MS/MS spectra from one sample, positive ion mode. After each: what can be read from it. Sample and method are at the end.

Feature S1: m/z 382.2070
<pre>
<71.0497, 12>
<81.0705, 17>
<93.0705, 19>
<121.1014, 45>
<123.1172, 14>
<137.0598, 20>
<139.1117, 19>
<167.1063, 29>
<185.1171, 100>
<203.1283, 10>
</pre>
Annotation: The ion is C16H32NO9+. Collision energy 27.5.
Peak formulas, by exact mass: 71.0497 C4H7O+; 81.0705 C6H9+; 93.0705 C7H9+; 121.1014 C9H13+; 123.1172 C9H15+; 137.0598 C8H9O2+; 139.1117 C9H15O+; 167.1063 C10H15O2+; 185.1171 C10H17O3+; 203.1283 C10H19O4+

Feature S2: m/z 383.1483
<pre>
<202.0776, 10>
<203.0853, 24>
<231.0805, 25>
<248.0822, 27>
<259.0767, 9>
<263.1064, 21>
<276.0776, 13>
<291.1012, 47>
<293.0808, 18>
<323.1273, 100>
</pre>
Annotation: The ion is C22H23O6+. Collision energy 27.5.
Peak formulas, by exact mass: 202.0776 C16H10+•; 203.0853 C16H11+; 231.0805 C17H11O+; 263.1064 C18H15O2+; 276.0776 C18H12O3+•; 291.1012 C19H15O3+ (C3H8O3 lost); 293.0808 C18H13O4+ (C4H10O2 lost); 323.1273 C20H19O4+ (C2H4O2 lost)

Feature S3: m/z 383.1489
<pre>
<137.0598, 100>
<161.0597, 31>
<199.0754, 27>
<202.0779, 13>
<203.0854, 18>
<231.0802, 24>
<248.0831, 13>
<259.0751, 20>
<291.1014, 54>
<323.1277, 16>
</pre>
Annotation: The ion is C22H23O6+. Collision energy 27.5.
Peak formulas, by exact mass: 137.0598 C8H9O2+; 161.0597 C10H9O2+; 199.0754 C13H11O2+; 202.0779 C16H10+•; 203.0854 C16H11+; 231.0802 C17H11O+; 248.0831 C17H12O2+•; 291.1014 C19H15O3+ (C3H8O3 lost); 323.1277 C20H19O4+ (C2H4O2 lost)

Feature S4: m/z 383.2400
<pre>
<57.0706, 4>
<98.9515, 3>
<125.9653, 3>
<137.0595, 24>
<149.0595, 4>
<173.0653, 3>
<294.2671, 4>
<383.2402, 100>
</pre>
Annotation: No annotation. Collision energy 27.5.

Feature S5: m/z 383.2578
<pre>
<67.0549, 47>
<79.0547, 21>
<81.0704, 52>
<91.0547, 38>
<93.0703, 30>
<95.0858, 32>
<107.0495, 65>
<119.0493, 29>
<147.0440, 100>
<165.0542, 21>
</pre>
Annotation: The ion is C25H35O3+. Collision energy 27.5.
Peak formulas, by exact mass: 67.0549 C5H7+; 79.0547 C6H7+; 81.0704 C6H9+; 91.0547 C7H7+; 93.0703 C7H9+; 95.0858 C7H11+; 107.0495 C7H7O+; 119.0493 C8H7O+; 147.0440 C9H7O2+; 165.0542 C9H9O3+

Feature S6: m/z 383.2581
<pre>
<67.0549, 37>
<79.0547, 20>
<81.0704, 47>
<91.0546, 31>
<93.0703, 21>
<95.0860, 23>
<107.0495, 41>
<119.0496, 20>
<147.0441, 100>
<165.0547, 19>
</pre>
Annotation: The ion is C25H35O3+. Collision energy 27.5.
Peak formulas, by exact mass: 67.0549 C5H7+; 79.0547 C6H7+; 81.0704 C6H9+; 91.0546 C7H7+; 93.0703 C7H9+; 95.0860 C7H11+; 107.0495 C7H7O+; 119.0496 C8H7O+; 147.0441 C9H7O2+; 165.0547 C9H9O3+

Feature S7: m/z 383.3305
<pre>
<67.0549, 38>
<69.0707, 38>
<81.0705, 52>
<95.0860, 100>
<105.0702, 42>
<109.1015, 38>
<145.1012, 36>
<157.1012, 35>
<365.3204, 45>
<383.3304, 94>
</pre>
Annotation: The ion is C27H43O+. Likely class: Steroids and steroid derivatives. Collision energy 27.5.
Peak formulas, by exact mass: 67.0549 C5H7+; 69.0707 C5H9+; 81.0705 C6H9+; 95.0860 C7H11+; 105.0702 C8H9+; 109.1015 C8H13+; 145.1012 C11H13+; 157.1012 C12H13+; 365.3204 C27H41+ (H2O lost); 383.3304 C27H43O+ precursor

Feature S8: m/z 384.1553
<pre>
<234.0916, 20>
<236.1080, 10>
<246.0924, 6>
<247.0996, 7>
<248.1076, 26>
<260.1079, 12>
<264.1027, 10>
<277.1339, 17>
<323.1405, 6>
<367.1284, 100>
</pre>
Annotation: The ion is C20H22N3O5+. Collision energy 27.5.
Ranked candidates for C20H21N3O5 [M+H]+: NC(Cc1ccc(Oc2ccc3[nH]cc(CC(N)C(=O)O)c3c2)cc1)C(=O)O, p=0.13; none of these, p=0.87
Peak formulas, by exact mass: 234.0916 C16H12NO+; 236.1080 C16H14NO+; 246.0924 C17H12NO+; 248.1076 C17H14NO+; 260.1079 C18H14NO+; 264.1027 C17H14NO2+; 277.1339 C18H17N2O+; 367.1284 C20H19N2O5+ (NH3 lost)

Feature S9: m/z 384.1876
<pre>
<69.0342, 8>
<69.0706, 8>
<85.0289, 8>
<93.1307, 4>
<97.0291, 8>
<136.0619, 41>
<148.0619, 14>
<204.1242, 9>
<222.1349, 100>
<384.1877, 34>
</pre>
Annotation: Likely formula C16H25N5O6 ([M+H]+, ion C16H26N5O6+). Collision energy 27.5.
Ranked candidates for C16H25N5O6 [M+H]+: Dihydrozeatin O-Glucoside, CC(CCNc1ncnc2[nH]cnc12)COC1OC(CO)C(O)C(O)C1O, p=0.22; Dihydrozeatin-9-glucoside, CC(CO)CCNc1ncnc2c1ncn2C1OC(CO)C(O)C(O)C1O, p=0.20; dihydrozeatin-7-N-glucose, CC(CO)CCNc1ncnc2ncn(C3OC(CO)C(O)C(O)C3O)c12, p=0.19; none of these, p=0.39
Peak formulas, by exact mass: 69.0342 C4H5O+; 69.0706 C5H9+; 85.0289 C4H5O2+; 97.0291 C5H5O2+; 136.0619 C5H6N5+; 148.0619 C6H6N5+; 204.1242 C10H14N5+; 222.1349 C10H16N5O+; 384.1877 C16H26N5O6+ precursor

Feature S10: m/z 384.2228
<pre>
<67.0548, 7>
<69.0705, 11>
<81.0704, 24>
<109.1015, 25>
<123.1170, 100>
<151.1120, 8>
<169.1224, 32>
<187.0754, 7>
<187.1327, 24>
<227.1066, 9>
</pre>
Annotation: Likely formula C16H30O9 ([M+NH4]+, ion C16H34NO9+). Likely class: Fatty Acyls. Collision energy 27.5.
Peak formulas, by exact mass: 67.0548 C5H7+; 69.0705 C5H9+; 81.0704 C6H9+; 109.1015 C8H13+; 123.1170 C9H15+; 151.1120 C10H15O+; 169.1224 C10H17O2+; 187.0754 C12H11O2+; 187.1327 C10H19O3+

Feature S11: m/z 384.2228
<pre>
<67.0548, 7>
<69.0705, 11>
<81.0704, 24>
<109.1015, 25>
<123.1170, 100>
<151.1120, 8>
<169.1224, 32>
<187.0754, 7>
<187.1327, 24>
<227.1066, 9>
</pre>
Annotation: Likely formula C16H30O9 ([M+NH4]+, ion C16H34NO9+). Likely class: Fatty Acyls. Collision energy 27.5.
Peak formulas, by exact mass: 67.0548 C5H7+; 69.0705 C5H9+; 81.0704 C6H9+; 109.1015 C8H13+; 123.1170 C9H15+; 151.1120 C10H15O+; 169.1224 C10H17O2+; 187.0754 C12H11O2+; 187.1327 C10H19O3+

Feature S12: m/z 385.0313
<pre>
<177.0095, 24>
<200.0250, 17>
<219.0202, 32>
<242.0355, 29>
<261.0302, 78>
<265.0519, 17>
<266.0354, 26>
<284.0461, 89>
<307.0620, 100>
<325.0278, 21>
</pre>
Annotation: Unknown. Collision energy 27.5.

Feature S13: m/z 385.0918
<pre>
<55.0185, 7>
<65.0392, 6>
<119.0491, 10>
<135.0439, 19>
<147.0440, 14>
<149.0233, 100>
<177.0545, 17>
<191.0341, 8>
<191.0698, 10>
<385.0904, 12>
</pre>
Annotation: Likely formula C20H16O8 ([M+H]+, ion C20H17O8+). Collision energy 27.5.
Peak formulas, by exact mass: 55.0185 C3H3O+; 65.0392 C5H5+; 119.0491 C8H7O+; 135.0439 C8H7O2+; 147.0440 C9H7O2+; 149.0233 C8H5O3+; 177.0545 C10H9O3+; 191.0341 C10H7O4+; 191.0698 C11H11O3+; 385.0904 C20H17O8+ precursor

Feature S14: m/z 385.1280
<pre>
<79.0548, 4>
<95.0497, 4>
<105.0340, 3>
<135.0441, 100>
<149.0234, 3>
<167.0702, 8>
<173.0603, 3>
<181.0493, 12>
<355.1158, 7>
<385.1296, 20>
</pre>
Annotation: The ion is C21H21O7+. Collision energy 27.5.
Peak formulas, by exact mass: 135.0441 C8H7O2+; 167.0702 C9H11O3+; 181.0493 C9H9O4+; 385.1296 C21H21O7+ precursor

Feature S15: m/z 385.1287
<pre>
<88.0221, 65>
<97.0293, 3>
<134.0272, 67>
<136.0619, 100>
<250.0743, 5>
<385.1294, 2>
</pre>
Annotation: [M+H]+ of S-adenosylhomocysteine (C14H20N6O5S); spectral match. Nc1ncnc2c1ncn2C1OC(CSCCC(N)C(=O)O)C(O)C1O Isomers are not excluded. Belongs to Nucleosides, nucleotides, and analogues / 5-deoxyribonucleosides. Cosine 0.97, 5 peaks. Collision energy 27.5.
Peak formulas, by exact mass: 88.0221 C3H6NS+; 97.0293 C5H5O2+; 134.0272 C4H8NO2S+; 136.0619 C5H6N5+ protonated adenine; 250.0743 C9H16NO5S+; 385.1294 C14H21N6O5S+ precursor

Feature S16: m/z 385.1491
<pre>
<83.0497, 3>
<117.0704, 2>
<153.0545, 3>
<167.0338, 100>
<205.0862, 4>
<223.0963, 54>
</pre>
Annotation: Likely formula C18H24O9 ([M+H]+, ion C18H25O9+). Collision energy 27.5.
Ranked candidates for C18H24O9 [M+H]+: COc1cc(OC2OC(CO)C(O)C(O)C2O)cc(O)c1C(=O)C=C(C)C (in silico), p=0.10; COc1cc(O)cc(OC2OC(CO)C(O)C(O)C2O)c1C(=O)C=C(C)C (in silico), p=0.04; COc1cc(OC2OC(CO)C(O)C(O)C2O)cc2c1C(=O)CC(C)(C)O2 (in silico), p=0.03; none of these, p=0.83
Peak formulas, by exact mass: 167.0338 C8H7O4+; 205.0862 C12H13O3+; 223.0963 C12H15O4+

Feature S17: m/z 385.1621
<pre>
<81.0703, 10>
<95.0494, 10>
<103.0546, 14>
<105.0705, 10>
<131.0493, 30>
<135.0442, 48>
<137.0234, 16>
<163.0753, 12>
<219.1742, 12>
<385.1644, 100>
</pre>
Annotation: Best structure, with high confidence: Secoisolariciresinol, COc1cc(CC(CO)C(CO)Cc2ccc(O)c(OC)c2)ccc1O (C20H26O6, [M+Na]+). Likely class: Dibenzylbutane lignans. Collision energy 27.5.
Ranked candidates for C20H26O6 [M+Na]+: Secoisolariciresinol, COc1cc(CC(CO)C(CO)Cc2ccc(O)c(OC)c2)ccc1O, p=0.91; none of these, p=0.09
Peak formulas, by exact mass: 81.0703 C6H9+; 95.0494 C6H7O+; 103.0546 C8H7+; 105.0705 C8H9+; 131.0493 C9H7O+; 135.0442 C8H7O2+; 137.0234 C7H5O3+; 163.0753 C10H11O2+; 219.1742 C15H23O+; 385.1644 C20H26NaO6+ precursor

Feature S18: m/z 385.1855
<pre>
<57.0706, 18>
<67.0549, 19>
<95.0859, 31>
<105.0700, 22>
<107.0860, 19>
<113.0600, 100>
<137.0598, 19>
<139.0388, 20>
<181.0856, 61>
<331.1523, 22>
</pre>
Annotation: Likely formula C19H28O8 ([M+H]+, ion C19H29O8+). Collision energy 27.5.
Ranked candidates for C19H28O8 [M+H]+: Artesunate, CC1CCC2C(C)C(OC(=O)CCC(=O)O)OC3OC4(C)CCC1C32OO4, p=0.17; none of these, p=0.83
Peak formulas, by exact mass: 57.0706 C4H9+; 67.0549 C5H7+; 95.0859 C7H11+; 105.0700 C8H9+; 107.0860 C8H11+; 113.0600 C6H9O2+; 137.0598 C8H9O2+; 139.0388 C7H7O3+; 181.0856 C10H13O3+

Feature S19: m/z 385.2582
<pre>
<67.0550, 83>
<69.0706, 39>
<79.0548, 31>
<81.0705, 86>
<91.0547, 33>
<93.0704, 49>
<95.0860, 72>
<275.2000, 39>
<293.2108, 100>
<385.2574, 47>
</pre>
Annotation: The ion is C21H37O6+. Collision energy 27.5.
Peak formulas, by exact mass: 67.0550 C5H7+; 69.0706 C5H9+; 79.0548 C6H7+; 81.0705 C6H9+; 91.0547 C7H7+; 93.0704 C7H9+; 95.0860 C7H11+; 275.2000 C18H27O2+; 293.2108 C18H29O3+ (C3H8O3 lost); 385.2574 C21H37O6+ precursor

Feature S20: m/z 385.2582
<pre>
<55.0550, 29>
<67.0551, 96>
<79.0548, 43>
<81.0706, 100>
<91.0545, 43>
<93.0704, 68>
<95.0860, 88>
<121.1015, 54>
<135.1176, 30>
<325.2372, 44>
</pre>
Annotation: The ion is C21H37O6+. Collision energy 27.5.
Peak formulas, by exact mass: 55.0550 C4H7+; 67.0551 C5H7+; 79.0548 C6H7+; 81.0706 C6H9+; 91.0545 C7H7+; 93.0704 C7H9+; 95.0860 C7H11+; 121.1015 C9H13+; 135.1176 C10H15+; 325.2372 C19H33O4+ (C2H4O2 lost)

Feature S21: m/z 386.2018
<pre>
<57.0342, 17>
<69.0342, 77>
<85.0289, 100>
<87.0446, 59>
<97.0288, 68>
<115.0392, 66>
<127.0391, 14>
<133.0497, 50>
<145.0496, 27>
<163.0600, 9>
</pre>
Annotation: Likely formula C15H28O10 ([M+NH4]+, ion C15H32NO10+). Collision energy 27.5.
Peak formulas, by exact mass: 57.0342 C3H5O+; 69.0342 C4H5O+; 85.0289 C4H5O2+; 87.0446 C4H7O2+; 97.0288 C5H5O2+; 115.0392 C5H7O3+; 127.0391 C6H7O3+; 133.0497 C5H9O4+; 145.0496 C6H9O4+; 163.0600 C6H11O5+

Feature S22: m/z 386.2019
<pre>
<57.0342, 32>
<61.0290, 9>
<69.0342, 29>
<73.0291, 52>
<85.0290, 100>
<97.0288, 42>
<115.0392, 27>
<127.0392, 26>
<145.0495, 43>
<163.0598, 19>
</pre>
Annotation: Likely formula C15H28O10 ([M+NH4]+, ion C15H32NO10+). Collision energy 27.5.
Peak formulas, by exact mass: 57.0342 C3H5O+; 61.0290 C2H5O2+; 69.0342 C4H5O+; 73.0291 C3H5O2+; 85.0290 C4H5O2+; 97.0288 C5H5O2+; 115.0392 C5H7O3+; 127.0392 C6H7O3+; 145.0495 C6H9O4+; 163.0598 C6H11O5+

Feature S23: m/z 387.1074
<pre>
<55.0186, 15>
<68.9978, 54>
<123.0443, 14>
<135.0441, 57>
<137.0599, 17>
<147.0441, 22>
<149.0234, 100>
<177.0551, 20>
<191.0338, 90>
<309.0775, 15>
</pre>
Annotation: Likely formula C20H18O8 ([M+H]+, ion C20H19O8+). Collision energy 27.5.
Peak formulas, by exact mass: 55.0186 C3H3O+; 68.9978 C3HO2+; 123.0443 C7H7O2+; 135.0441 C8H7O2+; 137.0599 C8H9O2+; 147.0441 C9H7O2+; 149.0234 C8H5O3+; 177.0551 C10H9O3+; 191.0338 C10H7O4+

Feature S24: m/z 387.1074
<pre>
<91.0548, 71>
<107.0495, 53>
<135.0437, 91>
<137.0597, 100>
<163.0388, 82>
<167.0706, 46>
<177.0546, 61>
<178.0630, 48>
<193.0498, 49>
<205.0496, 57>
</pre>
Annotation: The ion is C20H19O8+. Collision energy 27.5.
Peak formulas, by exact mass: 91.0548 C7H7+; 107.0495 C7H7O+; 135.0437 C8H7O2+; 137.0597 C8H9O2+; 163.0388 C9H7O3+; 167.0706 C9H11O3+; 177.0546 C10H9O3+; 178.0630 C10H10O3+•; 193.0498 C10H9O4+; 205.0496 C11H9O4+

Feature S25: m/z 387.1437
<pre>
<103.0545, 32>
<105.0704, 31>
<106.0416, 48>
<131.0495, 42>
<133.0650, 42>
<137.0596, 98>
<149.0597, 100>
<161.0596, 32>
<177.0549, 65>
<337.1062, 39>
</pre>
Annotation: The ion is C21H23O7+. Collision energy 27.5.
Ranked candidates for C21H24O8 [M+H-H2O]+: COc1cc(C=CC=O)ccc1OC(CO)C(O)c1cc(OC)c(O)c(OC)c1, p=0.16; Nitidanin, COc1cc(C2Oc3cc(C=CCO)cc(OC)c3OC2CO)cc(OC)c1O, p=0.14; none of these, p=0.70
Peak formulas, by exact mass: 103.0545 C8H7+; 105.0704 C8H9+; 106.0416 C7H6O+•; 131.0495 C9H7O+; 133.0650 C9H9O+; 137.0596 C8H9O2+; 149.0597 C9H9O2+; 161.0596 C10H9O2+; 177.0549 C10H9O3+

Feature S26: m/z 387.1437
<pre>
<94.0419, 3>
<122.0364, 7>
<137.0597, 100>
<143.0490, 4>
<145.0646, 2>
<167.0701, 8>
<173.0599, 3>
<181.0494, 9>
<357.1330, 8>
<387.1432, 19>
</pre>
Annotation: Likely formula C21H22O7 ([M+H]+, ion C21H23O7+). Collision energy 27.5.
Peak formulas, by exact mass: 137.0597 C8H9O2+; 143.0490 C10H7O+; 167.0701 C9H11O3+; 181.0494 C9H9O4+; 357.1330 C20H21O6+ (CH2O lost); 387.1432 C21H23O7+ precursor

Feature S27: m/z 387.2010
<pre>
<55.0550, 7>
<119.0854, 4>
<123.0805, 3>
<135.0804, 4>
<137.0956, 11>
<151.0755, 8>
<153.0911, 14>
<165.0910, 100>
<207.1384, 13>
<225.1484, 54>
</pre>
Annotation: Likely formula C19H30O8 ([M+H]+, ion C19H31O8+). Collision energy 27.5.
Peak formulas, by exact mass: 55.0550 C4H7+; 119.0854 C9H11+; 135.0804 C9H11O+; 137.0956 C9H13O+; 151.0755 C9H11O2+; 153.0911 C9H13O2+; 165.0910 C10H13O2+; 207.1384 C13H19O2+; 225.1484 C13H21O3+

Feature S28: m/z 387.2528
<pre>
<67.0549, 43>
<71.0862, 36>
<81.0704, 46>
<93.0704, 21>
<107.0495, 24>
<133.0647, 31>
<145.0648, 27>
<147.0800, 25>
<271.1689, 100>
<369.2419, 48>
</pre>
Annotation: The ion is C24H35O4+. Collision energy 27.5.
Peak formulas, by exact mass: 67.0549 C5H7+; 71.0862 C5H11+; 81.0704 C6H9+; 93.0704 C7H9+; 107.0495 C7H7O+; 133.0647 C9H9O+; 145.0648 C10H9O+; 147.0800 C10H11O+; 271.1689 C18H23O2+; 369.2419 C24H33O3+ (H2O lost)

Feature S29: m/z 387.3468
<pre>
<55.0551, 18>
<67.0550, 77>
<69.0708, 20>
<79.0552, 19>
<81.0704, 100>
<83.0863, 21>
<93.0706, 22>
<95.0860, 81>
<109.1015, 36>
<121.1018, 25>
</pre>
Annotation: Likely formula C23H46O4 ([M+H]+, ion C23H47O4+). Likely class: Fatty Acyls. Collision energy 27.5.
Ranked candidates for C23H46O4 [M+H]+: CCCCCCCCCCCCCCCCCC(O)CC(O)COC(C)=O (in silico), p=0.11; none of these, p=0.89
Peak formulas, by exact mass: 55.0551 C4H7+; 67.0550 C5H7+; 69.0708 C5H9+; 79.0552 C6H7+; 81.0704 C6H9+; 83.0863 C6H11+; 93.0706 C7H9+; 95.0860 C7H11+; 109.1015 C8H13+; 121.1018 C9H13+

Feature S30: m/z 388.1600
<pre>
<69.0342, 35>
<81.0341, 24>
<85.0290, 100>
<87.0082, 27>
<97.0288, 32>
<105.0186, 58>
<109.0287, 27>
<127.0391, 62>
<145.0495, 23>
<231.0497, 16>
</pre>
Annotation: Likely formula C17H22O9 ([M+NH4]+, ion C17H26NO9+). Likely class: Organooxygen compounds. Collision energy 27.5.
Ranked candidates for C17H22O9 [M+NH4]+: O=C(O)CC(=O)OCC1OC(OCCc2ccccc2)C(O)C(O)C1O (in silico), p=0.15; none of these, p=0.85
Peak formulas, by exact mass: 69.0342 C4H5O+; 81.0341 C5H5O+; 85.0290 C4H5O2+; 87.0082 C3H3O3+; 97.0288 C5H5O2+; 105.0186 C3H5O4+; 109.0287 C6H5O2+; 127.0391 C6H7O3+; 145.0495 C6H9O4+; 231.0497 C9H11O7+

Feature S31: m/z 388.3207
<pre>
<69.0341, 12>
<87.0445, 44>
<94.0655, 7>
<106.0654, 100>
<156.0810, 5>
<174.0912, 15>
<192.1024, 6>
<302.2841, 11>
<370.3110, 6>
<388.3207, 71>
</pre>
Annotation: The ion is C25H42NO2+. Likely class: Fatty Acyls. Collision energy 27.5.
Peak formulas, by exact mass: 69.0341 C4H5O+; 87.0445 C4H7O2+; 94.0655 C6H8N+; 106.0654 C7H8N+; 156.0810 C11H10N+; 174.0912 C11H12NO+; 192.1024 C11H14NO2+; 302.2841 C21H36N+ (C4H6O2 lost); 370.3110 C25H40NO+ (H2O lost); 388.3207 C25H42NO2+ precursor

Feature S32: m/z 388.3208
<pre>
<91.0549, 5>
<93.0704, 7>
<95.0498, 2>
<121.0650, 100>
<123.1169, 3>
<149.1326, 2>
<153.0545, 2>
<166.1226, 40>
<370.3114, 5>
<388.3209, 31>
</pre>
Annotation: Ion formula probably C25H42NO2+. Collision energy 27.5.
Peak formulas, by exact mass: 91.0549 C7H7+; 93.0704 C7H9+; 121.0650 C8H9O+; 166.1226 C10H16NO+; 370.3114 C25H40NO+ (H2O lost); 388.3209 C25H42NO2+ precursor

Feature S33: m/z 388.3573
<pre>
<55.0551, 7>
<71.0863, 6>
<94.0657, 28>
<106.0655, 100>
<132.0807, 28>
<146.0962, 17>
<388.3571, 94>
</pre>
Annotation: The ion is C26H46NO+. Collision energy 27.5.
Ranked candidates for C26H45NO [M+H]+: N-(4-decylphenyl)decanamide, CCCCCCCCCCc1ccc(NC(=O)CCCCCCCCC)cc1, p=0.28; N-(4-octylphenyl)dodecanamide, CCCCCCCCCCCC(=O)Nc1ccc(CCCCCCCC)cc1, p=0.28; 4-[4-(hexadecylamino)phenyl]butanal, CCCCCCCCCCCCCCCCNc1ccc(CCCC=O)cc1, p=0.04; none of these, p=0.40
Peak formulas, by exact mass: 55.0551 C4H7+; 71.0863 C5H11+; 94.0657 C6H8N+; 106.0655 C7H8N+; 132.0807 C9H10N+; 146.0962 C10H12N+; 388.3571 C26H46NO+ precursor

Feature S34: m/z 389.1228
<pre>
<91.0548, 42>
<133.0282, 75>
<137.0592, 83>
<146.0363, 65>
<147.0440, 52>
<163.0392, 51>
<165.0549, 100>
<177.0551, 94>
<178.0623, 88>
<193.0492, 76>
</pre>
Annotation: The ion is C20H21O8+. Collision energy 27.5.
Peak formulas, by exact mass: 91.0548 C7H7+; 133.0282 C8H5O2+; 137.0592 C8H9O2+; 146.0363 C9H6O2+•; 147.0440 C9H7O2+; 163.0392 C9H7O3+; 165.0549 C9H9O3+; 177.0551 C10H9O3+; 178.0623 C10H10O3+•; 193.0492 C10H9O4+

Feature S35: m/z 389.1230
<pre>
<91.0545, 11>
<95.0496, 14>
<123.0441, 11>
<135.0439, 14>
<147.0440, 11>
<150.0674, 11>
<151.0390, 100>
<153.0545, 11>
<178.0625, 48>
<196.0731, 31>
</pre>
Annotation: Likely formula C20H20O8 ([M+H]+, ion C20H21O8+). Collision energy 27.5.
Ranked candidates for C20H20O8 [M+H]+: COc1cc(C2Oc3cc(C=CC=O)cc(OC)c3OC2CO)cc(O)c1O, p=0.27; none of these, p=0.73
Peak formulas, by exact mass: 91.0545 C7H7+; 95.0496 C6H7O+; 123.0441 C7H7O2+; 135.0439 C8H7O2+; 147.0440 C9H7O2+; 150.0674 C9H10O2+•; 151.0390 C8H7O3+; 153.0545 C8H9O3+; 178.0625 C10H10O3+•; 196.0731 C10H12O4+•

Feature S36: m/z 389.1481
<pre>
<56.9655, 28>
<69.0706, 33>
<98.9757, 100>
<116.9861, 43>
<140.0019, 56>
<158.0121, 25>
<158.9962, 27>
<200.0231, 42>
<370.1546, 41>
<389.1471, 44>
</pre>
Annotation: No confident match or formula. Collision energy 27.5.

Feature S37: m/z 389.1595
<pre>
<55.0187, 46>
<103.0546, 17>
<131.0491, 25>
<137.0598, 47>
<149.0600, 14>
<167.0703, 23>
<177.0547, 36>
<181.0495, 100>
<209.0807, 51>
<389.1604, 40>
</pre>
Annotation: The ion is C21H25O7+. Likely class: Furanoid lignans. Collision energy 27.5.
Peak formulas, by exact mass: 55.0187 C3H3O+; 103.0546 C8H7+; 131.0491 C9H7O+; 137.0598 C8H9O2+; 149.0600 C9H9O2+; 167.0703 C9H11O3+; 177.0547 C10H9O3+; 181.0495 C9H9O4+; 209.0807 C11H13O4+; 389.1604 C21H25O7+ precursor

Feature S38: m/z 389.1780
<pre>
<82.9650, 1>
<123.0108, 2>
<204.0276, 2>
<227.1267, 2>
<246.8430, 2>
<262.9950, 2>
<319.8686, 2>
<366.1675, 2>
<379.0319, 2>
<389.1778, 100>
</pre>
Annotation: No confident match or formula. Collision energy 27.5.

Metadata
Source given for the study: Ginkgo biloba
Instrument: Q Exactive
Study: Reference metabolome of Ginkgo biloba, several tissues, redundant spectra removed
